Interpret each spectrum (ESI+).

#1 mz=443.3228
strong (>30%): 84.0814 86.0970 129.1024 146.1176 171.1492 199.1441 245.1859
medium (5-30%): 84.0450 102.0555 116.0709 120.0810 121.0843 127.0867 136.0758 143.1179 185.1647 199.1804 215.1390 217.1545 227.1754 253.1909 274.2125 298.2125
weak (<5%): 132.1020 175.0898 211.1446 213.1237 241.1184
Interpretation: Likely formula C22H42N4O5 ([M+H]+, ion C22H43N4O5+). Likely class: Polypeptides. Confidence 0.99. Observed at 5.6 min.
Assigned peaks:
298.2125 = C15H28N3O3+
274.2125 = C13H28N3O3+
253.1909 = C14H25N2O2+
245.1859 = C12H25N2O3+
241.1184 = C11H17N2O4+
227.1754 = C12H23N2O2+
217.1545 = C10H21N2O3+
215.1390 = C10H19N2O3+
213.1237 = C10H17N2O3+
211.1446 = C11H19N2O2+
199.1804 = C11H23N2O+
199.1441 = C10H19N2O2+
185.1647 = C10H21N2O+
171.1492 = C9H19N2O+
146.1176 = C7H16NO2+
143.1179 = C7H15N2O+
136.0758 = C8H10NO+
132.1020 = C6H14NO2+
129.1024 = C6H13N2O+
127.0867 = C6H11N2O+
116.0709 = C5H10NO2+
102.0555 = C4H8NO2+
86.0970 = C5H12N+
84.0814 = C5H10N+
84.0450 = C4H6NO+

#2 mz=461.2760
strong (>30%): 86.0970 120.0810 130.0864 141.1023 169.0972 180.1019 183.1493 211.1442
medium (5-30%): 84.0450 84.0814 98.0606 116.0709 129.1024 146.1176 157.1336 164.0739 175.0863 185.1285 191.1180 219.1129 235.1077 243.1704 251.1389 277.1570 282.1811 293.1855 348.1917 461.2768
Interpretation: Likely formula C24H36N4O5 ([M+H]+, ion C24H37N4O5+). Likely class: Polypeptides. Confidence 0.93. Observed at 5.6 min.
Assigned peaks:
461.2768 = precursor
348.1917 = C18H26N3O4+
293.1855 = C16H25N2O3+
282.1811 = C14H24N3O3+
251.1389 = C13H19N2O3+
243.1704 = C12H23N2O3+
235.1077 = C12H15N2O3+
219.1129 = C12H15N2O2+
211.1442 = C11H19N2O2+
191.1180 = C11H15N2O+
185.1285 = C9H17N2O2+
183.1493 = C10H19N2O+
180.1019 = C10H14NO2+
175.0863 = C10H11N2O+
169.0972 = C8H13N2O2+
157.1336 = C8H17N2O+
146.1176 = C7H16NO2+
141.1023 = C7H13N2O+
130.0864 = C6H12NO2+
129.1024 = C6H13N2O+
116.0709 = C5H10NO2+
98.0606 = C5H8NO+
86.0970 = C5H12N+
84.0814 = C5H10N+
84.0450 = C4H6NO+
Chance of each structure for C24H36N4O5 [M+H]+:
COC(=O)C(Cc1ccccc1)NC(=O)C(C)NC(=O)C1CCCN1C(=O)C(N)CC(C)C (in silico), p=10%
CCC(C)C(N)C(=O)N1CCCC1C(=O)NC(C)C(=O)NC(Cc1ccccc1)C(=O)OC (in silico), p=5%
not listed, p=85%

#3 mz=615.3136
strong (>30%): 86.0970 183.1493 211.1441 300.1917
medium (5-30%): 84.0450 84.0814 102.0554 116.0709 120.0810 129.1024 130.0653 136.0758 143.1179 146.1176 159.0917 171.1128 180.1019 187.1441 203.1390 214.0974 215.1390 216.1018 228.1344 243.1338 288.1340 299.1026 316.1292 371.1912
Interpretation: Likely formula C30H42N6O8 ([M+H]+, ion C30H43N6O8+). Likely class: Polypeptides. Confidence 0.98. Observed at 5.7 min.
Assigned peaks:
316.1292 = C16H18N3O4+
300.1917 = C14H26N3O4+
299.1026 = C16H15N2O4+
288.1340 = C15H18N3O3+
243.1338 = C11H19N2O4+
228.1344 = C10H18N3O3+
216.1018 = C13H14NO2+
215.1390 = C10H19N2O3+
214.0974 = C12H12N3O+
211.1441 = C11H19N2O2+
203.1390 = C9H19N2O3+
187.1441 = C9H19N2O2+
183.1493 = C10H19N2O+
180.1019 = C10H14NO2+
171.1128 = C8H15N2O2+
159.0917 = C10H11N2+
146.1176 = C7H16NO2+
143.1179 = C7H15N2O+
136.0758 = C8H10NO+
130.0653 = C9H8N+
129.1024 = C6H13N2O+
116.0709 = C5H10NO2+
102.0554 = C4H8NO2+
86.0970 = C5H12N+
84.0814 = C5H10N+
84.0450 = C4H6NO+

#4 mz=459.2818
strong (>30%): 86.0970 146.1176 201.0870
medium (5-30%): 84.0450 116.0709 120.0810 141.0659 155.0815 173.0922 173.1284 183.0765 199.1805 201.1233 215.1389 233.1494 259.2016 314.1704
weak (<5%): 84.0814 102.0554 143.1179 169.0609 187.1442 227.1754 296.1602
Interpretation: Likely formula C21H38N4O7 ([M+H]+, ion C21H39N4O7+). Confidence 0.94. Observed at 5.6 min.
Assigned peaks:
314.1704 = C14H24N3O5+
259.2016 = C13H27N2O3+
233.1494 = C10H21N2O4+
215.1389 = C10H19N2O3+
201.1233 = C9H17N2O3+
201.0870 = C8H13N2O4+
199.1805 = C11H23N2O+
187.1442 = C9H19N2O2+
183.0765 = C8H11N2O3+
173.1284 = C8H17N2O2+
173.0922 = C7H13N2O3+
155.0815 = C7H11N2O2+
146.1176 = C7H16NO2+
141.0659 = C6H9N2O2+
116.0709 = C5H10NO2+
102.0554 = C4H8NO2+
86.0970 = C5H12N+
84.0450 = C4H6NO+

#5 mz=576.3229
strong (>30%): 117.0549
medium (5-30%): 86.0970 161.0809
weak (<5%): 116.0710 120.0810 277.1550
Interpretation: Likely formula C24H46O14 ([M+NH4]+, ion C24H50NO14+). Likely class: Carboxylic acids and derivatives. Confidence 0.97. Observed at 5.7 min.
Assigned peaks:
161.0809 = C7H13O4+
117.0549 = C5H9O3+
Chance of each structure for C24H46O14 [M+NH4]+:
COC(=O)COCCOCCOCCOCCOCCOCCOCCOCCOCCOCC(=O)OC, p=50%
O=C(O)CCOCCOCCOCCOCCOCCOCCOCCOCCOCCOCCC(=O)O, p=17%
not listed, p=33%

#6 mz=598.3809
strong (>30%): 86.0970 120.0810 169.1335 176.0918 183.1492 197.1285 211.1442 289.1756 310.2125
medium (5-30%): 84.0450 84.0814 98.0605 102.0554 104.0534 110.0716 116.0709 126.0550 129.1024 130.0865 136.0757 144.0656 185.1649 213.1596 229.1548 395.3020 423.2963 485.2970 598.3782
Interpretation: Likely formula C29H51N5O8 ([M+H]+, ion C29H52N5O8+). Likely class: Polypeptides. Confidence 0.98. Observed at 5.6 min.
Assigned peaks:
598.3782 = precursor
485.2970 = C23H41N4O7+
395.3020 = C21H39N4O3+
310.2125 = C16H28N3O3+
289.1756 = C13H25N2O5+
229.1548 = C11H21N2O3+
213.1596 = C11H21N2O2+
211.1442 = C11H19N2O2+
197.1285 = C10H17N2O2+
185.1649 = C10H21N2O+
183.1492 = C10H19N2O+
176.0918 = C7H14NO4+
169.1335 = C9H17N2O+
144.0656 = C6H10NO3+
136.0757 = C8H10NO+
130.0865 = C6H12NO2+
129.1024 = C6H13N2O+
126.0550 = C6H8NO2+
116.0709 = C5H10NO2+
110.0716 = C5H8N3+
102.0554 = C4H8NO2+
98.0605 = C5H8NO+
86.0970 = C5H12N+
84.0814 = C5H10N+
84.0450 = C4H6NO+

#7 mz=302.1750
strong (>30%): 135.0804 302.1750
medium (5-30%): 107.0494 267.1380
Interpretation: Composition C18H24NO3+; not identified further. Likely class: Benzene and substituted derivatives. Confidence 1.00. Observed at 5.7 min.
Assigned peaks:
302.1750 = precursor
267.1380 = C18H19O2+ (loss of H2O + NH3)
135.0804 = C9H11O+
107.0494 = C7H7O+

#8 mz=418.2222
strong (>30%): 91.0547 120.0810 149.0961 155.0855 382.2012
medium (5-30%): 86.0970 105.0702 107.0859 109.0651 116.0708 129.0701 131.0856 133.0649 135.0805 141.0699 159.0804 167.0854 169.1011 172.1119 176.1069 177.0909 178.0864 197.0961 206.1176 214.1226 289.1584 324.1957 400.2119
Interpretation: Composition C23H32NO6+; not identified further. Confidence 0.99. Observed at 5.4 min.
Assigned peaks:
400.2119 = C23H30NO5+ (loss of H2O)
382.2012 = C23H28NO4+ (loss of 2 H2O)
324.1957 = C21H26NO2+ (loss of C2H6O4)
289.1584 = C21H21O+
214.1226 = C14H16NO+
206.1176 = C12H16NO2+
197.0961 = C14H13O+
178.0864 = C10H12NO2+
177.0909 = C11H13O2+
176.1069 = C11H14NO+
172.1119 = C12H14N+
169.1011 = C13H13+
167.0854 = C13H11+
159.0804 = C11H11O+
155.0855 = C12H11+
149.0961 = C10H13O+
141.0699 = C11H9+
135.0805 = C9H11O+
133.0649 = C9H9O+
131.0856 = C10H11+
129.0701 = C10H9+
116.0708 = C5H10NO2+
109.0651 = C7H9O+
107.0859 = C8H11+
105.0702 = C8H9+
91.0547 = C7H7+
86.0970 = C5H12N+

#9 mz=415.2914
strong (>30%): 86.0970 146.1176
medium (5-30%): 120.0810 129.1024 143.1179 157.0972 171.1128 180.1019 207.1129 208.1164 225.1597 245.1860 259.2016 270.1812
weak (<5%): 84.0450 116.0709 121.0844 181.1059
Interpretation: Likely formula C20H38N4O5 ([M+H]+, ion C20H39N4O5+). Confidence 0.91. Observed at 5.7 min.
Assigned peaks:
270.1812 = C13H24N3O3+
259.2016 = C13H27N2O3+
245.1860 = C12H25N2O3+
225.1597 = C12H21N2O2+
207.1129 = C11H15N2O2+
180.1019 = C10H14NO2+
171.1128 = C8H15N2O2+
157.0972 = C7H13N2O2+
146.1176 = C7H16NO2+
143.1179 = C7H15N2O+
129.1024 = C6H13N2O+
86.0970 = C5H12N+

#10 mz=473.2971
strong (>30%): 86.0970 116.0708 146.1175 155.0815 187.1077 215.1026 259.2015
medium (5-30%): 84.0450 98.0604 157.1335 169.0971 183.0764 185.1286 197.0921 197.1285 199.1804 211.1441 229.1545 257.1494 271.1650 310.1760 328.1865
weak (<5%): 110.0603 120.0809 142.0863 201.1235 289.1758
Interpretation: Likely formula C22H40N4O7 ([M+H]+, ion C22H41N4O7+). Likely class: Polypeptides. Confidence 0.95. Observed at 5.8 min.
Assigned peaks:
328.1865 = C15H26N3O5+
310.1760 = C15H24N3O4+
271.1650 = C13H23N2O4+
259.2015 = C13H27N2O3+
257.1494 = C12H21N2O4+
229.1545 = C11H21N2O3+
215.1026 = C9H15N2O4+
211.1441 = C11H19N2O2+
199.1804 = C11H23N2O+
197.1285 = C10H17N2O2+
197.0921 = C9H13N2O3+
187.1077 = C8H15N2O3+
185.1286 = C9H17N2O2+
183.0764 = C8H11N2O3+
169.0971 = C8H13N2O2+
157.1335 = C8H17N2O+
155.0815 = C7H11N2O2+
146.1175 = C7H16NO2+
142.0863 = C7H12NO2+
116.0708 = C5H10NO2+
110.0603 = C6H8NO+
98.0604 = C5H8NO+
86.0970 = C5H12N+
84.0450 = C4H6NO+

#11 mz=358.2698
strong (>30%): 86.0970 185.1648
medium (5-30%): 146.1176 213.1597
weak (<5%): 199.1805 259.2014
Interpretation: Likely formula C18H35N3O4 ([M+H]+, ion C18H36N3O4+). Likely class: Polypeptides. Confidence 0.98. Observed at 5.4 min.
Assigned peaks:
259.2014 = C13H27N2O3+ (loss of C5H9NO)
213.1597 = C11H21N2O2+
185.1648 = C10H21N2O+
146.1176 = C7H16NO2+
86.0970 = C5H12N+

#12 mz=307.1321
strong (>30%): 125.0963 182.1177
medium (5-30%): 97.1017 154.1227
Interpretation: Likely formula C12H22N2O5S ([M+H]+, ion C12H23N2O5S+). Likely class: Carboxylic acids and derivatives. Confidence 0.98. Observed at 5.5 min.
Assigned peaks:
182.1177 = C10H16NO2+
154.1227 = C9H16NO+
125.0963 = C8H13O+
97.1017 = C7H13+
Chance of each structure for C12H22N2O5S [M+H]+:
CCCCCC=CC(=O)NCC(=O)NCCS(=O)(=O)O (in silico), p=18%
not listed, p=82%

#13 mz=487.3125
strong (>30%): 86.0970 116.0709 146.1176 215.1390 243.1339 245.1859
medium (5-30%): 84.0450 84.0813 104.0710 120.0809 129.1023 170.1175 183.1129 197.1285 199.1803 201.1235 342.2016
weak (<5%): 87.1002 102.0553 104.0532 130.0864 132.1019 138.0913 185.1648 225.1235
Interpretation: Likely formula C23H42N4O7 ([M+H]+, ion C23H43N4O7+). Confidence 0.92. Observed at 5.6 min.
Assigned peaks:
342.2016 = C16H28N3O5+
245.1859 = C12H25N2O3+
243.1339 = C11H19N2O4+
215.1390 = C10H19N2O3+
201.1235 = C9H17N2O3+
199.1803 = C11H23N2O+
197.1285 = C10H17N2O2+
183.1129 = C9H15N2O2+
170.1175 = C9H16NO2+
146.1176 = C7H16NO2+
130.0864 = C6H12NO2+
129.1023 = C6H13N2O+
116.0709 = C5H10NO2+
104.0710 = C4H10NO2+
102.0553 = C4H8NO2+
86.0970 = C5H12N+
84.0813 = C5H10N+
84.0450 = C4H6NO+

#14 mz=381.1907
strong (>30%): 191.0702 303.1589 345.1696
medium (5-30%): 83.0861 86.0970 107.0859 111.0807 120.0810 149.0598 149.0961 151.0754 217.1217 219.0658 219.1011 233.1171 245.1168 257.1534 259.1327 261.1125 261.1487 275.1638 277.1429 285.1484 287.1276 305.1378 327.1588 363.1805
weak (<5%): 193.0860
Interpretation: Formula C20H28O7 ([M+H]+), rings plus double bonds: 7. No structure assigned. Observed at 5.6 min.
Assigned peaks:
363.1805 = C20H27O6+ (loss of H2O)
345.1696 = C20H25O5+ (loss of 2 H2O)
327.1588 = C20H23O4+ (loss of 3 H2O)
305.1378 = C17H21O5+ (loss of C3H8O2)
303.1589 = C18H23O4+ (loss of C2H6O3)
287.1276 = C17H19O4+ (loss of C3H10O3)
285.1484 = C18H21O3+ (loss of C2H8O4)
277.1429 = C16H21O4+
275.1638 = C17H23O3+
261.1487 = C16H21O3+
261.1125 = C15H17O4+
259.1327 = C16H19O3+
257.1534 = C17H21O2+
245.1168 = C15H17O3+
233.1171 = C14H17O3+
219.1011 = C13H15O3+
219.0658 = C12H11O4+
217.1217 = C14H17O2+
193.0860 = C11H13O3+
191.0702 = C11H11O3+
151.0754 = C9H11O2+
149.0961 = C10H13O+
149.0598 = C9H9O2+
111.0807 = C7H11O+
107.0859 = C8H11+
83.0861 = C6H11+

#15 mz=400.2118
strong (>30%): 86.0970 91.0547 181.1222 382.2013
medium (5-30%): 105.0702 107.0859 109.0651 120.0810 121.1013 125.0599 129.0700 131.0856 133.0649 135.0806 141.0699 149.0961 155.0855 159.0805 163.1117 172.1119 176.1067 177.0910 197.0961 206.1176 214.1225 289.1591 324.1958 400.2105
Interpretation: Tentative composition C23H30NO5+. Confidence 0.82. Observed at 5.4 min.
Assigned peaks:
400.2105 = precursor
382.2013 = C23H28NO4+ (loss of H2O)
324.1958 = C21H26NO2+ (loss of C2H4O3)
289.1591 = C21H21O+
214.1225 = C14H16NO+
206.1176 = C12H16NO2+
197.0961 = C14H13O+
181.1222 = C11H17O2+
177.0910 = C11H13O2+
176.1067 = C11H14NO+
172.1119 = C12H14N+
163.1117 = C11H15O+
159.0805 = C11H11O+
155.0855 = C12H11+
149.0961 = C10H13O+
141.0699 = C11H9+
135.0806 = C9H11O+
133.0649 = C9H9O+
131.0856 = C10H11+
129.0700 = C10H9+
125.0599 = C7H9O2+
121.1013 = C9H13+
109.0651 = C7H9O+
107.0859 = C8H11+
105.0702 = C8H9+
91.0547 = C7H7+
86.0970 = C5H12N+

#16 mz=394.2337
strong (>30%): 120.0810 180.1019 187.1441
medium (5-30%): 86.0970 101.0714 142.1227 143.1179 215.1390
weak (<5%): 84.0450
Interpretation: Likely formula C20H31N3O5 ([M+H]+, ion C20H32N3O5+). Likely class: Polypeptides. Confidence 1.00. Observed at 5.4 min.
Assigned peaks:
215.1390 = C10H19N2O3+
187.1441 = C9H19N2O2+
180.1019 = C10H14NO2+
143.1179 = C7H15N2O+
142.1227 = C8H16NO+
101.0714 = C4H9N2O+
86.0970 = C5H12N+
84.0450 = C4H6NO+
Chance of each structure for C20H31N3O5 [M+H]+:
COC(=O)C(Cc1ccccc1)NC(=O)C(CC(C)C)NC(=O)C(N)C(C)O (in silico), p=12%
CCC(C)C(NC(=O)C(N)C(C)O)C(=O)NC(Cc1ccccc1)C(=O)OC (in silico), p=5%
not listed, p=83%

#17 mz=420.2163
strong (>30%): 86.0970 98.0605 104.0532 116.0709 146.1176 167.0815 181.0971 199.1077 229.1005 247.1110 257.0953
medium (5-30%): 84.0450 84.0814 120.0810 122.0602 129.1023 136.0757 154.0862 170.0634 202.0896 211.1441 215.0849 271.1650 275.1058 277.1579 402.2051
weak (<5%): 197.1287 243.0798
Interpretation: Likely formula C18H33N3O6S ([M+H]+, ion C18H34N3O6S+). Confidence 0.99. Observed at 5.4 min.
Assigned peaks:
402.2051 = C18H32N3O5S+ (loss of H2O)
277.1579 = C12H25N2O3S+
275.1058 = C11H19N2O4S+
271.1650 = C13H23N2O4+
257.0953 = C11H17N2O3S+
247.1110 = C10H19N2O3S+
243.0798 = C10H15N2O3S+
211.1441 = C11H19N2O2+
202.0896 = C9H16NO2S+
199.1077 = C9H15N2O3+
197.1287 = C10H17N2O2+
181.0971 = C9H13N2O2+
170.0634 = C8H12NOS+
167.0815 = C8H11N2O2+
154.0862 = C8H12NO2+
146.1176 = C7H16NO2+
136.0757 = C8H10NO+
129.1023 = C6H13N2O+
122.0602 = C7H8NO+
116.0709 = C5H10NO2+
104.0532 = C4H10NS+
98.0605 = C5H8NO+
86.0970 = C5H12N+
84.0814 = C5H10N+
84.0450 = C4H6NO+

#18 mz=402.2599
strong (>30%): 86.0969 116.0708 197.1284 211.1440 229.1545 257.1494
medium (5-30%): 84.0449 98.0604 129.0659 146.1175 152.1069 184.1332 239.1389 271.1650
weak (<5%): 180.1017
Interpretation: Likely formula C19H35N3O6 ([M+H]+, ion C19H36N3O6+). Likely class: Polypeptides. Confidence 1.00. Observed at 5.6 min.
Assigned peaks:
271.1650 = C13H23N2O4+
257.1494 = C12H21N2O4+
239.1389 = C12H19N2O3+
229.1545 = C11H21N2O3+
211.1440 = C11H19N2O2+
197.1284 = C10H17N2O2+
184.1332 = C10H18NO2+
152.1069 = C9H14NO+
146.1175 = C7H16NO2+
129.0659 = C5H9N2O2+
116.0708 = C5H10NO2+
98.0604 = C5H8NO+
86.0969 = C5H12N+
84.0449 = C4H6NO+

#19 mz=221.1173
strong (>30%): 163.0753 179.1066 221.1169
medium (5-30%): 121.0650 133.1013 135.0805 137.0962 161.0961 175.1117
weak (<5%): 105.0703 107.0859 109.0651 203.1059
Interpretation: Composition C13H17O3+; not identified further. Confidence 1.00. Observed at 5.5 min.
Assigned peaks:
221.1169 = precursor
179.1066 = C11H15O2+ (loss of C2H2O)
175.1117 = C12H15O+ (loss of CH2O2)
163.0753 = C10H11O2+ (loss of C3H6O)
161.0961 = C11H13O+ (loss of C2H4O2)
137.0962 = C9H13O+ (loss of C4H4O2)
135.0805 = C9H11O+ (loss of C4H6O2)
133.1013 = C10H13+ (loss of C3H4O3)
121.0650 = C8H9O+

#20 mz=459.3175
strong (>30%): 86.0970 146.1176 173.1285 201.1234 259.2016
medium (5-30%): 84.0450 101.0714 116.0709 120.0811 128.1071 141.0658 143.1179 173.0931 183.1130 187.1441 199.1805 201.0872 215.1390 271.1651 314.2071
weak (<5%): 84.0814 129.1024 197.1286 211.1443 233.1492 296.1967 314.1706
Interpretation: Likely formula C22H42N4O6 ([M+H]+, ion C22H43N4O6+). Likely class: Polypeptides. Confidence 0.99. Observed at 5.7 min.
Assigned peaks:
314.2071 = C15H28N3O4+
271.1651 = C13H23N2O4+
259.2016 = C13H27N2O3+
233.1492 = C10H21N2O4+
215.1390 = C10H19N2O3+
211.1443 = C11H19N2O2+
201.1234 = C9H17N2O3+
201.0872 = C8H13N2O4+
199.1805 = C11H23N2O+
187.1441 = C9H19N2O2+
183.1130 = C9H15N2O2+
173.1285 = C8H17N2O2+
173.0931 = C7H13N2O3+
146.1176 = C7H16NO2+
143.1179 = C7H15N2O+
141.0658 = C6H9N2O2+
129.1024 = C6H13N2O+
128.1071 = C7H14NO+
116.0709 = C5H10NO2+
101.0714 = C4H9N2O+
86.0970 = C5H12N+
84.0450 = C4H6NO+

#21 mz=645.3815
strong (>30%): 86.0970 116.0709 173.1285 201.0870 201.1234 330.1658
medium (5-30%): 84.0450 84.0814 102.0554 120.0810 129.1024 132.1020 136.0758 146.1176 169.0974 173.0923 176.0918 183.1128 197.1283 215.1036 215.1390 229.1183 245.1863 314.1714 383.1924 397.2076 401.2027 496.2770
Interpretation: Likely formula C29H52N6O10 ([M+H]+, ion C29H53N6O10+). Likely class: Carboxylic acids and derivatives. Confidence 0.98. Observed at 5.6 min.
Assigned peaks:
496.2770 = C23H38N5O7+
401.2027 = C17H29N4O7+
330.1658 = C14H24N3O6+
314.1714 = C14H24N3O5+
245.1863 = C12H25N2O3+
229.1183 = C10H17N2O4+
215.1390 = C10H19N2O3+
201.1234 = C9H17N2O3+
201.0870 = C8H13N2O4+
197.1283 = C10H17N2O2+
183.1128 = C9H15N2O2+
176.0918 = C7H14NO4+
173.1285 = C8H17N2O2+
173.0923 = C7H13N2O3+
169.0974 = C8H13N2O2+
146.1176 = C7H16NO2+
136.0758 = C8H10NO+
132.1020 = C6H14NO2+
129.1024 = C6H13N2O+
116.0709 = C5H10NO2+
102.0554 = C4H8NO2+
86.0970 = C5H12N+
84.0814 = C5H10N+
84.0450 = C4H6NO+

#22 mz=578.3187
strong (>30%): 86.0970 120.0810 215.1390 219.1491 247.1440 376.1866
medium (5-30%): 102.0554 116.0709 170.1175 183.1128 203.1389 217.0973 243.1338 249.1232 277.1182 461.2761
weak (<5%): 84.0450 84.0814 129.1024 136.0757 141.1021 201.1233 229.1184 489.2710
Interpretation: Likely formula C28H43N5O8 ([M+H]+, ion C28H44N5O8+). Likely class: Carboxylic acids and derivatives. Confidence 0.95. Observed at 5.4 min.
Assigned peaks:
461.2761 = C24H37N4O5+
376.1866 = C19H26N3O5+
277.1182 = C14H17N2O4+
249.1232 = C13H17N2O3+
247.1440 = C14H19N2O2+
243.1338 = C11H19N2O4+
219.1491 = C13H19N2O+
217.0973 = C12H13N2O2+
215.1390 = C10H19N2O3+
203.1389 = C9H19N2O3+
201.1233 = C9H17N2O3+
183.1128 = C9H15N2O2+
170.1175 = C9H16NO2+
129.1024 = C6H13N2O+
116.0709 = C5H10NO2+
102.0554 = C4H8NO2+
86.0970 = C5H12N+
84.0450 = C4H6NO+

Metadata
Study organism: Lingulodinium
Acquired on: Q Exactive
Setting: coastal pier, red tide bloom
Material: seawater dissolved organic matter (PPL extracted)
Method: positive mode
Study: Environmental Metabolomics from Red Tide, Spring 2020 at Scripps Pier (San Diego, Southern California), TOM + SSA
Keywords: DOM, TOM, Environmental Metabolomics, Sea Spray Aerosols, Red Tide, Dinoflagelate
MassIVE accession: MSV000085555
